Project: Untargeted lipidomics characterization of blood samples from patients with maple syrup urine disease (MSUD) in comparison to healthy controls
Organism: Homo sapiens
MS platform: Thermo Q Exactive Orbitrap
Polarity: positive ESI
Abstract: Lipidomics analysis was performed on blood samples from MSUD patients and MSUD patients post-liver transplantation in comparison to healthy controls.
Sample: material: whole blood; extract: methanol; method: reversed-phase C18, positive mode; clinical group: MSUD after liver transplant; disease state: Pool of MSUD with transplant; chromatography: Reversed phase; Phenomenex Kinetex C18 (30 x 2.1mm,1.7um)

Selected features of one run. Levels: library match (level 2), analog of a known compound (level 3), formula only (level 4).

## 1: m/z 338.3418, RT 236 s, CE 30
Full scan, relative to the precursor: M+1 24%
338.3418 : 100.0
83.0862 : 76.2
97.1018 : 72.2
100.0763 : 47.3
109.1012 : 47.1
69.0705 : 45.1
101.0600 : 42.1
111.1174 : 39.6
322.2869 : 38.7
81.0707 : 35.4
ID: Ion formula C22H44NO+; adduct and structure open. Estimated probability 0.97.
Possible structures for C22H43NO [M+H]+ (probability): 4-[(Z)-octadec-9-enyl]morpholine, CCCCCCCCC=CCCCCCCCCN1CCOCC1 (0.17); N-butyloctadec-9-enamide, CCCCCCCCC=CCCCCCCCC(=O)NCCCC (0.04); not listed (0.79)
Assigned peaks: 338.3418 C22H44NO+ precursor; 111.1174 C8H15+; 109.1012 C8H13+; 100.0763 C5H10NO+; 97.1018 C7H13+; 83.0862 C6H11+; 81.0707 C6H9+; 69.0705 C5H9+

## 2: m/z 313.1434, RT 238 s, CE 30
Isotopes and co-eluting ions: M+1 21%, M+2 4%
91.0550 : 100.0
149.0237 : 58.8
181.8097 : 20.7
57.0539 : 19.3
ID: Benzyl butyl phthalate, CCCCOC(=O)c1ccccc1C(=O)OCc1ccccc1 or a close isomer (C19H20O4, [M+H]+). Likely class: Benzene and substituted derivatives. Estimated probability 0.93.
Possible structures for C19H20O4 [M+H]+ (probability): Benzyl butyl phthalate, CCCCOC(=O)c1ccccc1C(=O)OCc1ccccc1 (0.93); not listed (0.07)
Assigned peaks: 149.0237 C8H5O3+; 91.0550 C7H7+

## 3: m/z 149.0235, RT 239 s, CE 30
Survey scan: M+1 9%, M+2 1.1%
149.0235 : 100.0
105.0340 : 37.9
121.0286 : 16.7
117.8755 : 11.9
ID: Ion formula C8H5O3+; adduct and structure open. May be an in-source fragment. Estimated probability 0.97.
Assigned peaks: 149.0235 C8H5O3+ precursor; 121.0286 C7H5O2+ loss of CO; 105.0340 C7H5O+ loss of CO2

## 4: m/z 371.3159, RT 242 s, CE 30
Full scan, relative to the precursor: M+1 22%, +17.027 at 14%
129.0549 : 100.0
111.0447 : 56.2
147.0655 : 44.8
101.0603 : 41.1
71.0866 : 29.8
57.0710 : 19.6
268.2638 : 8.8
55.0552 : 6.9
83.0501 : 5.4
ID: [M+H]+ of Di(2-ethylhexyl) adipate (C22H42O4); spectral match. CCCCC(CC)COC(=O)CCCCC(=O)OCC(CC)CCCC. Class: Lipids and lipid-like molecules > Fatty Acyls.
Assigned peaks: 147.0655 C6H11O4+; 129.0549 C6H9O3+; 111.0447 C6H7O2+; 101.0603 C5H9O2+; 83.0501 C5H7O+; 71.0866 C5H11+; 57.0710 C4H9+; 55.0552 C4H7+

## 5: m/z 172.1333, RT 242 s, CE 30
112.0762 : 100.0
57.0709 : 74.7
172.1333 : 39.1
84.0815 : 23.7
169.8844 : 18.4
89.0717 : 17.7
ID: Ion formula C9H18NO2+; adduct and structure open. Estimated probability 0.97.
Assigned peaks: 172.1333 C9H18NO2+ precursor; 112.0762 C6H10NO+ loss of C3H8O; 84.0815 C5H10N+ loss of C4H8O2; 57.0709 C4H9+
